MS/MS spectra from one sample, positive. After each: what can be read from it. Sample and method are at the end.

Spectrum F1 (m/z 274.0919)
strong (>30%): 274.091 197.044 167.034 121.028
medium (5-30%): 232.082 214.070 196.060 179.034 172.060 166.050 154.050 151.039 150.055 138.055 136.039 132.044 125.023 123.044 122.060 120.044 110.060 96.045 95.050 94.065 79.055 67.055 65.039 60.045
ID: The ion is C11H16NO7+. Likely class: Organooxygen compounds. Confidence 1.00. Elutes at 445 s.
Fragment ions: 60.045 = C2H6NO+; 65.039 = C5H5+; 67.055 = C5H7+; 79.055 = C6H7+; 94.065 = C6H8N+; 95.050 = C6H7O+; 96.045 = C5H6NO+; 110.060 = C6H8NO+; 120.044 = C7H6NO+; 121.028 = C7H5O2+; 122.060 = C7H8NO+; 123.044 = C7H7O2+; 125.023 = C6H5O3+; 132.044 = C8H6NO+; 136.039 = C7H6NO2+; 138.055 = C7H8NO2+; 150.055 = C8H8NO2+; 151.039 = C8H7O3+; 154.050 = C7H8NO3+; 166.050 = C8H8NO3+; 167.034 = C8H7O4+; 172.060 = C7H10NO4+; 179.034 = C9H7O4+ loss of C2H9NO3; 196.060 = C9H10NO4+ loss of C2H6O3; 197.044 = C9H9O5+ loss of C2H7NO2; 214.070 = C9H12NO5+ loss of C2H4O2; 232.082 = C9H14NO6+ loss of C2H2O; 274.091 = C11H16NO7+ precursor

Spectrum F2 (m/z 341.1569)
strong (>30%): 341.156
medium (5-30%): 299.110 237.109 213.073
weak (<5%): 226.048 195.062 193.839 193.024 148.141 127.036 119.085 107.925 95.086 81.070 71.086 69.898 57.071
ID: Ion C15H26NaO7+, likely [M+Na]+ of C15H26O7; structure open. Confidence 0.98. Elutes at 443 s.
Fragment ions: 57.071 = C4H9+; 71.086 = C5H11+; 81.070 = C6H9+; 95.086 = C7H11+; 119.085 = C9H11+; 127.036 = C4H8NaO3+; 195.062 = C8H12NaO4+; 213.073 = C8H14NaO5+; 237.109 = C11H18NaO4+; 299.110 = C12H20NaO7+ loss of C3H6; 341.156 = C15H26NaO7+ precursor

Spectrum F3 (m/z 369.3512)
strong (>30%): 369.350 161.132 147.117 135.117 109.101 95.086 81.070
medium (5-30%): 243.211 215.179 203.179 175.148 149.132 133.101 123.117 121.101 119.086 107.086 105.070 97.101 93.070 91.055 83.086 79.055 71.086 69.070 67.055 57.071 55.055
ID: The ion is C27H45+. Likely class: Steroids and steroid derivatives. Confidence 1.00. Elutes at 449 s.
Fragment ions: 55.055 = C4H7+; 57.071 = C4H9+; 67.055 = C5H7+; 69.070 = C5H9+; 71.086 = C5H11+; 79.055 = C6H7+; 81.070 = C6H9+; 83.086 = C6H11+; 91.055 = C7H7+; 93.070 = C7H9+; 95.086 = C7H11+; 97.101 = C7H13+; 105.070 = C8H9+; 107.086 = C8H11+; 109.101 = C8H13+; 119.086 = C9H11+; 121.101 = C9H13+; 123.117 = C9H15+; 133.101 = C10H13+; 135.117 = C10H15+; 147.117 = C11H15+; 149.132 = C11H17+; 161.132 = C12H17+; 175.148 = C13H19+; 203.179 = C15H23+; 215.179 = C16H23+; 243.211 = C18H27+; 369.350 = C27H45+ precursor

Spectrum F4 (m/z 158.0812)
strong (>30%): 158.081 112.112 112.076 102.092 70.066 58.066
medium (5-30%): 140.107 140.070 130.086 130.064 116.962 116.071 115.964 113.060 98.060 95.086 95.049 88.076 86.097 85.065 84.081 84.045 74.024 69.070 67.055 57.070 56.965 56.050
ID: The ion is C7H12NO3+. Confidence 1.00. Elutes at 447 s.
Fragment ions: 56.050 = C3H6N+; 57.070 = C4H9+; 58.066 = C3H8N+; 67.055 = C5H7+ loss of C2H5NO3; 69.070 = C5H9+ loss of C2H3NO3; 70.066 = C4H8N+ loss of C3H4O3; 74.024 = C2H4NO2+ loss of C5H8O; 84.045 = C4H6NO+ loss of C3H6O2; 84.081 = C5H10N+ loss of C2H2O3; 85.065 = C5H9O+ loss of C2H3NO2; 86.097 = C5H12N+ loss of C2O3; 88.076 = C4H10NO+ loss of C3H2O2; 95.049 = C6H7O+ loss of CH5NO2; 98.060 = C5H8NO+ loss of C2H4O2; 102.092 = C5H12NO+ loss of C2O2; 112.076 = C6H10NO+ loss of CH2O2; 113.060 = C6H9O2+ loss of CH3NO; 116.071 = C5H10NO2+ loss of C2H2O; 130.086 = C6H12NO2+ loss of CO; 140.070 = C7H10NO2+ loss of H2O; 158.081 = C7H12NO3+ precursor

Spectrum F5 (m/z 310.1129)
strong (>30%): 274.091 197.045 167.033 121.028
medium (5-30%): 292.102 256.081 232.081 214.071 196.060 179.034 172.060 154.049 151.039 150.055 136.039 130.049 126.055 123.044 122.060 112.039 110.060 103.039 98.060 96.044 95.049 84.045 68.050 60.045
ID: [M+H]+ of N-acetylneuraminate (C11H19NO9); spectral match. CC(=O)NC1C(O)CC(O)(C(=O)O)OC1C(O)C(O)CO Ambiguous: Aceneuramic acid (CC(=O)NC(C(O)CC(=O)C(=O)O)C(O)C(O)C(O)CO) fits too. Elutes at 444 s.
Fragment ions: 60.045 = C2H6NO+; 68.050 = C4H6N+; 84.045 = C4H6NO+; 95.049 = C6H7O+; 96.044 = C5H6NO+; 103.039 = C4H7O3+; 110.060 = C6H8NO+; 112.039 = C5H6NO2+; 121.028 = C7H5O2+; 122.060 = C7H8NO+; 123.044 = C7H7O2+; 126.055 = C6H8NO2+; 130.049 = C5H8NO3+; 136.039 = C7H6NO2+; 150.055 = C8H8NO2+; 151.039 = C8H7O3+; 154.049 = C7H8NO3+; 167.033 = C8H7O4+; 172.060 = C7H10NO4+; 179.034 = C9H7O4+; 196.060 = C9H10NO4+; 197.045 = C9H9O5+; 214.071 = C9H12NO5+ loss of C2H8O4; 232.081 = C9H14NO6+ loss of C2H6O3; 256.081 = C11H14NO6+ loss of 3 H2O; 274.091 = C11H16NO7+ loss of 2 H2O

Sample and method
Instrument: Q Exactive Plus
Run details: run type: blank
Study: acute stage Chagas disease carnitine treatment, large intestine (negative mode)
